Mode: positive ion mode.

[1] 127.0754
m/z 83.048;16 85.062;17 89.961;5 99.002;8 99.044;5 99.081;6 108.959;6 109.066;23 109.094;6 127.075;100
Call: Ion formula C7H11O2+; adduct and structure open. Elutes at 0.8 min.
Structure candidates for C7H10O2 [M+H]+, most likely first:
- 3E-Hepten-2,5-dione, CCC(=O)C=CC(C)=O: 0.11
- 4-prop-2-enoxybut-3-enal, C=CCOC=CCC=O: 0.04
- something else: 0.85
Annotated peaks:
- 127.075 = C7H11O2+ (precursor)
- 109.066 = C7H9O+ (H2O lost)
- 99.081 = C6H11O+ (CO lost)
- 99.044 = C5H7O2+ (C2H4 lost)
- 83.048 = C5H7O+ (C2H4O lost)

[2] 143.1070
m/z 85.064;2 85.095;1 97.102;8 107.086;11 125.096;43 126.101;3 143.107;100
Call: Ion formula C8H15O2+; adduct and structure open. Elutes at 1.4 min.
Annotated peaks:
- 143.107 = C8H15O2+ (precursor)
- 125.096 = C8H13O+ (H2O lost)
- 107.086 = C8H11+ (2 H2O lost)
- 97.102 = C7H13+ (CH2O2 lost)
- 85.064 = C5H9O+ (C3H6O lost)

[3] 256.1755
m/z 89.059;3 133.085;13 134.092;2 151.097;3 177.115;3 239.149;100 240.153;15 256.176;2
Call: [M+NH4]+ of C10H22O6: pentaethylene glycol, OCCOCCOCCOCCOCCO. Class: Organooxygen compounds. Elutes at 1.8 min.
Structure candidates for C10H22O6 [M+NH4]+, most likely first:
- pentaethylene glycol, OCCOCCOCCOCCOCCO: 0.91
- something else: 0.09
Annotated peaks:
- 256.176 = C10H26NO6+ (precursor)
- 239.149 = C10H23O6+ (NH3 lost)
- 133.085 = C6H13O3+ (piece *CCOCCOCCO)

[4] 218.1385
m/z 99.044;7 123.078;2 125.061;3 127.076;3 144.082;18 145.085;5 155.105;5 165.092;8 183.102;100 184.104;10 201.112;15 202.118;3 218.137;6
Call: Ion formula C10H20NO4+; adduct and structure open. Elutes at 1.9 min.
Annotated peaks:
- 218.137 = C10H20NO4+ (precursor)
- 201.112 = C10H17O4+ (NH3 lost)
- 183.102 = C10H15O3+ (H2O + NH3 lost)
- 165.092 = C10H13O2+ (2 H2O + NH3 lost)
- 99.044 = C5H7O2+

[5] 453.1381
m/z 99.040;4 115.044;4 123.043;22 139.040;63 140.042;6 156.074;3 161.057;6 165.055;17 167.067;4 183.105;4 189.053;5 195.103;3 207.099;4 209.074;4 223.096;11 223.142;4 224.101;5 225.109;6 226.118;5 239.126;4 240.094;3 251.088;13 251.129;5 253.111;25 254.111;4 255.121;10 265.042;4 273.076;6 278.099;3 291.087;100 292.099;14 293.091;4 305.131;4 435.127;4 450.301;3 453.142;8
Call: Ion C21H25O11+, likely [M+H]+ of C21H24O11; structure open. Class: Flavonoids. Elutes at 2.0 min.
Structure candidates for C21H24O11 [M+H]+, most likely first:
- Catechin 7-O-glucopyranoside, OCC1OC(Oc2cc(O)c3c(c2)OC(c2ccc(O)c(O)c2)C(O)C3)C(O)C(O)C1O: 0.18
- Catechin-5-O-glucoside, OCC1OC(Oc2cc(O)cc3c2CC(O)C(c2ccc(O)c(O)c2)O3)C(O)C(O)C1O: 0.16
- Catechin 3-O-glucose, OCC1OC(OC2Cc3c(O)cc(O)cc3OC2c2ccc(O)c(O)c2)C(O)C(O)C1O: 0.06
- OCC1OC(Oc2cc(O)c3c(c2)OC(c2cc(O)cc(O)c2)C(O)C3)C(O)C(O)C1O: 0.06
- something else: 0.54
Annotated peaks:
- 453.142 = C21H25O11+ (precursor)
- 291.087 = C15H15O6+
- 273.076 = C15H13O5+
- 251.129 = C14H19O4+
- 223.096 = C12H15O4+
- 165.055 = C9H9O3+
- 139.040 = C7H7O3+
- 123.043 = C7H7O2+

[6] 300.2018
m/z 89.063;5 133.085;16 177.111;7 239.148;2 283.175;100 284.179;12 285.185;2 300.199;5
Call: [M+NH4]+ of C12H26O7: Hexaethylene glycol, OCCOCCOCCOCCOCCOCCO. Class: Organooxygen compounds. Elutes at 2.0 min.
Structure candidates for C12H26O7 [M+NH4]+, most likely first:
- Hexaethylene glycol, OCCOCCOCCOCCOCCOCCO: 0.96
- something else: 0.04
Annotated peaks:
- 300.199 = C12H30NO7+ (precursor)
- 283.175 = C12H27O7+ (NH3 lost)
- 133.085 = C6H13O3+ (piece *CCOCCOCCO)

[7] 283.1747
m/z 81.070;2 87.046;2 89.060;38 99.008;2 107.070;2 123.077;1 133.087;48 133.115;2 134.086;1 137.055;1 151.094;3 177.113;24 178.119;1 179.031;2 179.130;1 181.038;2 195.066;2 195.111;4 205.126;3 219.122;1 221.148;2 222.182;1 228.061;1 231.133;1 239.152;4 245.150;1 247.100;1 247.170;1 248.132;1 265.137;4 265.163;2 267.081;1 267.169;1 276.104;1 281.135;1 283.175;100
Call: [M+H]+ of C12H26O7: Hexaethylene glycol, OCCOCCOCCOCCOCCOCCO. Class: Organooxygen compounds. Elutes at 2.1 min.
Structure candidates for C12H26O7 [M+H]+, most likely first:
- Hexaethylene glycol, OCCOCCOCCOCCOCCOCCO: 0.91
- something else: 0.09
Annotated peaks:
- 283.175 = C12H27O7+ (precursor)
- 177.113 = C8H17O4+ (piece *CCOCCOCCOCCO)
- 133.087 = C6H13O3+ (piece *CCOCCOCCO)
- 89.060 = C4H9O2+ (piece *CCOCCO)

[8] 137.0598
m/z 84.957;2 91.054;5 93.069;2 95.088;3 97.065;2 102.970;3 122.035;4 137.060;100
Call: Ion C8H9O2+, likely [M+H]+ of C8H8O2; structure open. Elutes at 2.2 min.
Structure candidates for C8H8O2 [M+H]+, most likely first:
- Benzyl formate, O=COCc1ccccc1: 0.34
- 2,4-dimethyl-7-oxabicyclo[4.1.0]hepta-1(6),2,4-trien-3-ol, Cc1cc2c(c(C)c1O)O2: 0.09
- 2-Methoxybenzaldehyde, COc1ccccc1C=O: 0.07
- something else: 0.50
Annotated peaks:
- 137.060 = C8H9O2+ (precursor)
- 122.035 = C7H6O2+•
- 91.054 = C7H7+ (CH2O2 lost)

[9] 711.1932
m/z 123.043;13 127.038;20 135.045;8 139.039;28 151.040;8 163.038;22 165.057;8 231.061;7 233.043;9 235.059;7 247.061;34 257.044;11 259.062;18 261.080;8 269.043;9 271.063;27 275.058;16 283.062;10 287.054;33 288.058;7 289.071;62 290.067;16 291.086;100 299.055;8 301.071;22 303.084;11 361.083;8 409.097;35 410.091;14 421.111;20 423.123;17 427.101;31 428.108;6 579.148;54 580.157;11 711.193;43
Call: Ion C35H35O16+, likely [M+H]+ of C35H34O16; structure open. Class: Flavonoids. Elutes at 2.2 min.
Structure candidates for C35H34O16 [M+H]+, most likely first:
- Oc1cc(O)c2c(c1)OC(c1ccc(O)c(O)c1)C(OC1OCC(O)C(O)C1O)C2c1c(O)cc(O)c2c1OC(c1ccc(O)c(O)c1)C(O)C2 (in silico): 0.09
- Oc1cc(O)c2c(c1)OC(c1ccc(O)c(O)c1)C(O)C2c1c(OC2OCC(O)C(O)C2O)cc(O)c2c1OC(c1ccc(O)c(O)c1)C(O)C2: 0.07
- something else: 0.84
Annotated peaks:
- 711.193 = C35H35O16+ (precursor)
- 580.157 = C30H28O12+•
- 579.148 = C30H27O12+
- 427.101 = C22H19O9+
- 423.123 = C27H19O5+
- 409.097 = C15H21O13+
- 301.071 = C16H13O6+
- 299.055 = C16H11O6+
- 291.086 = C15H15O6+
- 289.071 = C15H13O6+
- 287.054 = C15H11O6+
- 283.062 = C16H11O5+
- 275.058 = C14H11O6+
- 259.062 = C14H11O5+
- 257.044 = C14H9O5+
- 247.061 = C13H11O5+
- 233.043 = C12H9O5+
- 151.040 = C8H7O3+
- 139.039 = C7H7O3+
- 135.045 = C8H7O2+
- 123.043 = C7H7O2+

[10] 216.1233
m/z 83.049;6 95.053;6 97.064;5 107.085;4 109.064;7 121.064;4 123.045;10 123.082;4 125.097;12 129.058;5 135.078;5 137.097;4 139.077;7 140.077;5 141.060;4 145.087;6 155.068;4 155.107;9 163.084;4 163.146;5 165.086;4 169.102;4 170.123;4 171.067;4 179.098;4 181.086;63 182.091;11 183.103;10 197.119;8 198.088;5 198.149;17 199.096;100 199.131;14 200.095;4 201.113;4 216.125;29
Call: Ion formula C10H18NO4+; adduct and structure open. Elutes at 2.2 min.
Annotated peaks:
- 216.125 = C10H18NO4+ (precursor)
- 199.096 = C10H15O4+ (NH3 lost)
- 181.086 = C10H13O3+ (H2O + NH3 lost)
- 171.067 = C8H11O4+ (C2H7N lost)
- 155.107 = C9H15O2+ (CH3NO2 lost)
- 145.087 = C7H13O3+ (C3H5NO lost)
- 137.097 = C9H13O+ (CH5NO3 lost)
- 125.097 = C8H13O+ (C2H5NO3 lost)
- 123.082 = C8H11O+ (C2H7NO3 lost)
- 123.045 = C7H7O2+ (C3H11NO2 lost)
- 121.064 = C8H9O+ (C2H9NO3 lost)
- 109.064 = C7H9O+
- 107.085 = C8H11+
- 97.064 = C6H9O+
- 83.049 = C5H7O+

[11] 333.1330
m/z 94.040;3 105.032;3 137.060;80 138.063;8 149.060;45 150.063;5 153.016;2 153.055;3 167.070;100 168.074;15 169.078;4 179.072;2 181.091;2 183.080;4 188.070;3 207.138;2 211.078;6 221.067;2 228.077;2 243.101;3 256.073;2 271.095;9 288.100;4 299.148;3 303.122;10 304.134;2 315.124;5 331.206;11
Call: Ion formula C18H21O6+; adduct and structure open. Elutes at 2.3 min.
Annotated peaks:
- 315.124 = C18H19O5+ (H2O lost)
- 303.122 = C17H19O5+ (CH2O lost)
- 167.070 = C9H11O3+
- 149.060 = C9H9O2+
- 137.060 = C8H9O2+

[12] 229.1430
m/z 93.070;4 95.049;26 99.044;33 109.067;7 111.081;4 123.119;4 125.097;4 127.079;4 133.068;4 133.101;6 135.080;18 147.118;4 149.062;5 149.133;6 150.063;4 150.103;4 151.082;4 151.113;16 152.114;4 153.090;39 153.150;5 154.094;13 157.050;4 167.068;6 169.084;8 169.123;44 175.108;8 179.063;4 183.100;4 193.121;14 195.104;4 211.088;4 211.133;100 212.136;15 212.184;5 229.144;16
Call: Ion C12H21O4+, likely [M+H]+ of C12H20O4; structure open. Elutes at 2.4 min.
Annotated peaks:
- 229.144 = C12H21O4+ (precursor)
- 211.133 = C12H19O3+ (H2O lost)
- 193.121 = C12H17O2+ (2 H2O lost)
- 169.123 = C10H17O2+ (C2H4O2 lost)
- 151.113 = C10H15O+ (C2H6O3 lost)
- 149.133 = C11H17+ (CH4O4 lost)
- 147.118 = C11H15+ (CH6O4 lost)
- 135.080 = C9H11O+ (C3H10O3 lost)
- 133.101 = C10H13+ (C2H8O4 lost)
- 125.097 = C8H13O+
- 99.044 = C5H7O2+
- 95.049 = C6H7O+
- 93.070 = C7H9+

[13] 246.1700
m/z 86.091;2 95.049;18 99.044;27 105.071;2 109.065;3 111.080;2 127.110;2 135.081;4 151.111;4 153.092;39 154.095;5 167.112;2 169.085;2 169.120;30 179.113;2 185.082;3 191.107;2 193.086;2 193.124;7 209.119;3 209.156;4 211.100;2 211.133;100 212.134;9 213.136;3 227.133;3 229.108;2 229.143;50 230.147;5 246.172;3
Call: Ion formula C12H24NO4+; adduct and structure open. Elutes at 2.4 min.
Annotated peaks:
- 246.172 = C12H24NO4+ (precursor)
- 229.143 = C12H21O4+ (NH3 lost)
- 211.133 = C12H19O3+ (H2O + NH3 lost)
- 193.124 = C12H17O2+ (2 H2O + NH3 lost)
- 153.092 = C9H13O2+ (C3H11NO2 lost)
- 151.111 = C10H15O+ (C2H9NO3 lost)
- 99.044 = C5H7O2+
- 95.049 = C6H7O+

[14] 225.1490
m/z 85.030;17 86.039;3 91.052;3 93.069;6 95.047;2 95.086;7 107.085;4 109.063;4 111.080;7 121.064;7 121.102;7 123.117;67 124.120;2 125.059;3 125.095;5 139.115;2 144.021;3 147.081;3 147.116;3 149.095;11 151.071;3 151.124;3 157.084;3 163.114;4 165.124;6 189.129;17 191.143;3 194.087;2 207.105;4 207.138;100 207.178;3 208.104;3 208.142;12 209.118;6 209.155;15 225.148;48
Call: Ion formula C13H21O3+; adduct and structure open. Elutes at 2.4 min.
Annotated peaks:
- 225.148 = C13H21O3+ (precursor)
- 209.118 = C12H17O3+ (CH4 lost)
- 207.138 = C13H19O2+ (H2O lost)
- 189.129 = C13H17O+ (2 H2O lost)
- 123.117 = C9H15+
- 121.102 = C9H13+
- 121.064 = C8H9O+
- 111.080 = C7H11O+
- 107.085 = C8H11+
- 95.086 = C7H11+

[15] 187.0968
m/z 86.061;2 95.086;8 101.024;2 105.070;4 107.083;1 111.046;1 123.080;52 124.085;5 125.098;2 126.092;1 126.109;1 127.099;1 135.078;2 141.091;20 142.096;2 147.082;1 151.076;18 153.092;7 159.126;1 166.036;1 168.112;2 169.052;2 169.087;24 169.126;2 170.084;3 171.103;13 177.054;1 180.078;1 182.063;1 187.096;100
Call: Ion formula C9H15O4+; adduct and structure open. Elutes at 2.4 min.
Annotated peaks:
- 187.096 = C9H15O4+ (precursor)
- 169.087 = C9H13O3+ (H2O lost)
- 151.076 = C9H11O2+ (2 H2O lost)
- 141.091 = C8H13O2+ (CH2O2 lost)
- 123.080 = C8H11O+ (CH2O2 + H2O lost)
- 105.070 = C8H9+ (CH6O4 lost)
- 101.024 = C4H5O3+ (C5H10O lost)
- 95.086 = C7H11+ (C2H4O4 lost)

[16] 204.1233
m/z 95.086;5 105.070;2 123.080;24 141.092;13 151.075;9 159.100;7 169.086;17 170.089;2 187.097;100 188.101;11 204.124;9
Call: Ion formula C9H18NO4+; adduct and structure open. Elutes at 2.5 min.
Annotated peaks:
- 204.124 = C9H18NO4+ (precursor)
- 187.097 = C9H15O4+ (NH3 lost)
- 169.086 = C9H13O3+ (H2O + NH3 lost)
- 151.075 = C9H11O2+ (2 H2O + NH3 lost)
- 141.092 = C8H13O2+ (CH5NO2 lost)
- 123.080 = C8H11O+ (CH7NO3 lost)
- 95.086 = C7H11+

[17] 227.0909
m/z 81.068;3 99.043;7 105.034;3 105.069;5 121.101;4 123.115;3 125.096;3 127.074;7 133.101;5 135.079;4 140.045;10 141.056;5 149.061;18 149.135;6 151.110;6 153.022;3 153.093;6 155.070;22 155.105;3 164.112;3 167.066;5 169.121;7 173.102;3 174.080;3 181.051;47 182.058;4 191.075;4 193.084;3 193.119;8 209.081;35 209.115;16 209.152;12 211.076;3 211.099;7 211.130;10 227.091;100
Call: Ion formula C11H15O5+; adduct and structure open. Elutes at 2.5 min.
Structure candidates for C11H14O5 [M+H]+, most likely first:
- COc1cc(C(=O)CCO)cc(OC)c1O: 0.15
- epoxyserinone B, COC1=CC(=O)C2(C)OC23CC(C)OC13O: 0.03
- something else: 0.82
Annotated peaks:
- 227.091 = C11H15O5+ (precursor)
- 209.081 = C11H13O4+ (H2O lost)
- 181.051 = C9H9O4+ (C2H6O lost)
- 155.070 = C8H11O3+ (C3H4O2 lost)
- 153.093 = C9H13O2+ (C2H2O3 lost)
- 149.061 = C9H9O2+ (C2H6O3 lost)
- 125.096 = C8H13O+
- 121.101 = C9H13+
- 105.069 = C8H9+
- 105.034 = C7H5O+
- 99.043 = C5H7O2+

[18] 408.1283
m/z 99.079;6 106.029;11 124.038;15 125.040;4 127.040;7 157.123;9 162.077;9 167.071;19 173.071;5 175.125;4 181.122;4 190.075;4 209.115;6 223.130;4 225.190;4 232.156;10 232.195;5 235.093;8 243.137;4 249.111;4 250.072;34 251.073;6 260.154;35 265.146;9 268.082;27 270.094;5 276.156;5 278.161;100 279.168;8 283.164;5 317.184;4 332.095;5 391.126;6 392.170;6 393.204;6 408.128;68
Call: Unassigned. Elutes at 2.6 min.

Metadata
Species named by the depositors: Homo sapiens
Mass spectrometer: maXis
Preparation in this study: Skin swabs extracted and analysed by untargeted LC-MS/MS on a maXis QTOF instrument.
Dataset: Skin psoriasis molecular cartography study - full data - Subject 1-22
Keywords: Skin, Psoriasis
